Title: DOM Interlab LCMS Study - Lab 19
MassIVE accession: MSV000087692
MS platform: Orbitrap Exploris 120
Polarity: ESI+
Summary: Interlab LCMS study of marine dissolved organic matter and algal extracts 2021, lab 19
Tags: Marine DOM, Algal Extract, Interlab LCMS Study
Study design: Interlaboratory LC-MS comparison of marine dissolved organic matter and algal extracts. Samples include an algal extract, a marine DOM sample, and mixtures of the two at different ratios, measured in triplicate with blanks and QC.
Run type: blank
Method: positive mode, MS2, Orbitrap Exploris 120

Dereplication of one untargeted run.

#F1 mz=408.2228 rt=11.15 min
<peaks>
202.0777|558
169.0859|168 = C9H13O3+
139.0754|122 = C8H11O2+
137.0961|198
133.0860|145 = C6H13O3+
131.0702|284 = C6H11O3+
125.0597|134 = C7H9O2+
123.1168|195
123.0804|488
121.1012|178
115.0753|378 = C6H11O2+
113.0597|517 = C6H9O2+
111.0804|257 = C7H11O+
111.0440|166 = C6H7O2+
109.1011|355 = C8H13+
109.0647|349 = C7H9O+
107.0855|130 = C8H11+
101.0597|524 = C5H9O2+
99.0804|150 = C6H11O+
99.0440|542 = C5H7O2+
97.0648|1000 = C6H9O+
95.0855|448 = C7H11+
89.0597|356 = C4H9O2+
85.0647|129 = C5H9O+
85.0284|157 = C4H5O2+
83.0855|196 = C6H11+
81.0699|236 = C6H9+
73.0648|151 = C4H9O+
73.0284|127 = C3H5O2+
71.0855|145 = C5H11+
71.0491|169 = C4H7O+
69.0699|312 = C5H9+
59.0492|264 = C3H7O+
57.0699|175 = C4H9+
57.0335|136 = C3H5O+
55.0543|231 = C4H7+
</peaks>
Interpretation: Likely formula C18H30O9 ([M+NH4]+, ion C18H34NO9+). (p = 0.95)

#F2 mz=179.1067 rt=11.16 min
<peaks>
179.1066|1000 = C11H15O2+ (precursor)
161.1325|90
161.0961|160 = C11H13O+ (loss of H2O)
151.1481|13
151.1117|54 = C10H15O+ (loss of CO)
143.0855|13
137.1324|26
137.0961|773
137.0597|25
136.0882|101 = C9H12O+•
135.1168|27
135.0804|25
133.1012|133 = C10H13+ (loss of CH2O2)
123.1168|52
123.0804|63
122.0726|12
121.1011|216
121.0647|56 = C8H9O+ (loss of C3H6O)
119.0855|90 = C9H11+ (loss of C2H4O2)
109.1011|107 = C8H13+ (loss of C3H2O2)
109.0648|50 = C7H9O+ (loss of C4H6O)
107.0855|53 = C8H11+ (loss of C3H4O2)
105.0698|38 = C8H9+ (loss of C3H6O2)
99.0440|18
95.0855|103 = C7H11+ (loss of C4H4O2)
95.0490|12
93.0698|52 = C7H9+ (loss of C4H6O2)
91.0541|28
83.0855|13
83.0491|12
81.0698|35 = C6H9+ (loss of C5H6O2)
79.0542|12
69.0698|16
69.0335|25
67.0542|17
43.0178|163 = C2H3O+ (loss of C9H12O)
</peaks>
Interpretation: Likely formula C11H14O2 ([M+H]+, ion C11H15O2+). Class: Organooxygen compounds. (p = 0.82).
Possible structures for C11H14O2 [M+H]+ (probability): 3-acetyl-2,4,4-trimethylcyclohexa-2,5-dien-1-one, CC(=O)C1=C(C)C(=O)C=CC1(C)C (16%); 2,6-dimethyl-6-(2-oxopropyl)cyclohexa-2,4-dien-1-one, CC(=O)CC1(C)C=CC=C(C)C1=O (10%); 5-acetyl-4,6,6-trimethylcyclohexa-2,4-dien-1-one, CC(=O)C1=C(C)C=CC(=O)C1(C)C (7%); none of these (67%)

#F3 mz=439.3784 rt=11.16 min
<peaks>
421.3680|80 = C27H49O3+ (loss of H2O)
403.3575|63 = C27H47O2+ (loss of 2 H2O)
375.3622|65 = C26H47O+ (loss of CH2O2 + H2O)
202.0777|223
191.1794|70 = C14H23+
165.1637|66 = C12H21+
163.1482|59 = C12H19+
151.1481|380 = C11H19+
149.1325|103 = C11H17+
137.1325|246 = C10H17+
137.0961|92
135.1168|67 = C10H15+
127.1116|80 = C8H15O+
125.1324|66 = C9H17+
123.1168|449
123.0804|137
121.1012|87
113.0597|93 = C6H9O2+
111.1168|161 = C8H15+
111.0804|52 = C7H11O+
109.1011|1000 = C8H13+
107.0855|82 = C8H11+
101.0596|65 = C5H9O2+
99.0440|67 = C5H7O2+
97.1011|193 = C7H13+
97.0647|113 = C6H9O+
95.0855|406 = C7H11+
85.0648|85 = C5H9O+
83.0855|313 = C6H11+
81.0699|185 = C6H9+
71.0855|95 = C5H11+
69.0699|302 = C5H9+
67.0542|68 = C5H7+
59.0491|55 = C3H7O+
57.0699|102 = C4H9+
55.0542|72 = C4H7+
</peaks>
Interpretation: Likely formula C27H50O4 ([M+H]+, ion C27H51O4+). (p = 0.82)

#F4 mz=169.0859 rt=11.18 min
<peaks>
169.0859|275 = C9H13O3+ (precursor)
151.1481|13
151.1117|53
151.0754|39
141.0910|46 = C8H13O2+ (loss of CO)
127.0753|136 = C7H11O2+ (loss of C2H2O)
123.1167|92
123.0804|467
113.0597|91 = C6H9O2+ (loss of C3H4O)
111.0804|37
111.0440|229 = C6H7O2+ (loss of C3H6O)
109.1011|62
109.0647|1000 = C7H9O+ (loss of C2H4O2)
107.0854|21
99.0804|78 = C6H11O+ (loss of C3H2O2)
99.0441|15
95.0855|84 = C7H11+ (loss of C2H2O3)
95.0491|23
93.0698|14
85.0648|17
83.0855|22
81.0699|365 = C6H9+ (loss of C3H4O3)
79.0543|19
71.0492|15
69.0699|24
69.0335|40 = C4H5O+ (loss of C5H8O2)
67.0543|12
57.0700|11
57.0336|11
55.0543|19
43.0179|155 = C2H3O+ (loss of C7H10O2)
</peaks>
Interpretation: Composition C9H13O3+; not identified further. (p = 1.00)

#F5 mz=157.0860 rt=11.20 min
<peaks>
157.0861|306 = C8H13O3+ (precursor)
142.0777|265
142.0746|50
139.1118|139
139.0754|202 = C8H11O2+ (loss of H2O)
139.0252|101
129.0911|56 = C7H13O2+ (loss of CO)
129.0697|66
125.0597|281 = C7H9O2+ (loss of CH4O)
123.0805|52
121.1013|141
115.0754|167 = C6H11O2+ (loss of C2H2O)
112.8879|44
111.1169|100
111.0805|211 = C7H11O+ (loss of CH2O2)
111.0302|152
101.0597|186 = C5H9O2+ (loss of C3H4O)
99.0804|509 = C6H11O+ (loss of C2H2O2)
99.0440|704 = C5H7O2+ (loss of C3H6O)
97.0648|1000 = C6H9O+ (loss of C2H4O2)
95.0856|174 = C7H11+ (loss of CH2O3)
93.0699|87 = C7H9+ (loss of CH2O2 + H2O)
85.0649|109 = C5H9O+ (loss of C3H4O2)
85.0284|223 = C4H5O2+ (loss of C4H8O)
83.0856|146 = C6H11+ (loss of C2H2O3)
83.0492|78 = C5H7O+ (loss of C3H6O2)
81.0700|89 = C6H9+ (loss of C2H4O3)
79.0543|93 = C6H7+ (loss of C2H6O3)
73.9992|48
73.0648|229 = C4H9O+ (loss of C4H4O2)
69.0699|303 = C5H9+ (loss of C3H4O3)
69.0084|59
59.0492|72 = C3H7O+ (loss of C5H6O2)
57.0336|121 = C3H5O+ (loss of C5H8O2)
55.0543|150 = C4H7+ (loss of C4H6O3)
43.0179|732 = C2H3O+ (loss of C6H10O2)
</peaks>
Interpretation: Composition C8H13O3+; not identified further. (p = 1.00)

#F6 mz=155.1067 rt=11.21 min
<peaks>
155.1066|580 = C9H15O2+ (precursor)
138.0675|44
137.0961|505
137.0595|73
127.0754|45 = C7H11O2+ (loss of C2H4)
123.0804|249
123.0440|22
119.0855|39
113.9636|33
113.0960|270 = C7H13O+ (loss of C2H2O)
113.0597|156 = C6H9O2+ (loss of C3H6)
111.0804|106 = C7H11O+ (loss of C2H4O)
109.1011|802 = C8H13+ (loss of CH2O2)
109.0647|287 = C7H9O+ (loss of C2H6O)
107.0854|32
99.0805|45 = C6H11O+ (loss of C3H4O)
99.0440|92 = C5H7O2+ (loss of C4H8)
97.0648|382 = C6H9O+ (loss of C3H6O)
95.0855|1000 = C7H11+ (loss of C2H4O2)
95.0491|126 = C6H7O+ (loss of C3H8O)
93.0698|64 = C7H9+ (loss of C2H6O2)
91.0542|21
85.0648|45 = C5H9O+ (loss of C4H6O)
85.0284|45 = C4H5O2+ (loss of C5H10)
83.0855|28
83.0491|17
81.0699|206 = C6H9+ (loss of C3H6O2)
79.0542|21
71.0492|42 = C4H7O+ (loss of C5H8O)
69.0699|102 = C5H9+ (loss of C4H6O2)
69.0335|23
67.0542|207 = C5H7+ (loss of C4H8O2)
59.0492|30
57.0335|72 = C3H5O+ (loss of C6H10O)
55.0542|75 = C4H7+ (loss of C5H8O2)
43.0178|410 = C2H3O+ (loss of C7H12O)
</peaks>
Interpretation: Composition C9H15O2+; not identified further. (p = 1.00)

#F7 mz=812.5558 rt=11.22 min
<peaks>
552.5068|15
551.5035|404 = C35H67O4+
539.2886|119 = C25H47O10S+
465.2515|35
331.2844|11
314.2771|14
313.2738|1000 = C19H37O3+
257.2475|28
239.2369|95 = C16H31O+
221.2264|11
202.0777|40
191.0009|27
137.1325|18
127.0389|13
123.1168|39
111.1168|12
111.0439|11
109.1011|62 = C8H13+
109.0284|18
97.1011|28
95.0855|94 = C7H11+
85.1012|56 = C6H13+
</peaks>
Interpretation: SQDG 16:0_16:0, C41H78O12S, [M+NH4]+; sulfoquinovosyldiacylglycerol by its class-specific fragments.

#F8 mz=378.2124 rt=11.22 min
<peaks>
202.0777|314
157.0860|100 = C8H13O3+
141.0910|86 = C8H13O2+
127.0753|94 = C7H11O2+
125.0960|111
125.0597|123 = C7H9O2+
123.1168|143
123.0804|287
121.1012|116
115.0753|205 = C6H11O2+
113.0597|275 = C6H9O2+
111.0804|211 = C7H11O+
111.0441|98 = C6H7O2+
109.1011|158 = C8H13+
109.0648|167 = C7H9O+
107.0854|93 = C8H11+
101.0597|252 = C5H9O2+
99.0804|207 = C6H11O+
99.0440|504 = C5H7O2+
97.0648|592 = C6H9O+
95.0855|227 = C7H11+
93.0699|86 = C7H9+
87.0441|1000 = C4H7O2+
85.0648|166 = C5H9O+
85.0284|102 = C4H5O2+
83.0855|103 = C6H11+
83.0491|111 = C5H7O+
81.0699|127 = C6H9+
73.0648|86 = C4H9O+
71.0492|118 = C4H7O+
69.0699|152 = C5H9+
69.0335|85 = C4H5O+
67.0542|95 = C5H7+
59.0492|138 = C3H7O+
57.0335|210 = C3H5O+
55.0543|149 = C4H7+
</peaks>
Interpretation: Likely formula C17H28O8 ([M+NH4]+, ion C17H32NO8+). (p = 0.91).
Possible structures for C17H28O8 [M+NH4]+ (probability): C(OCC(COCC1CO1)(COCC1CO1)COCC1CO1)C1CO1 (24%); none of these (76%)
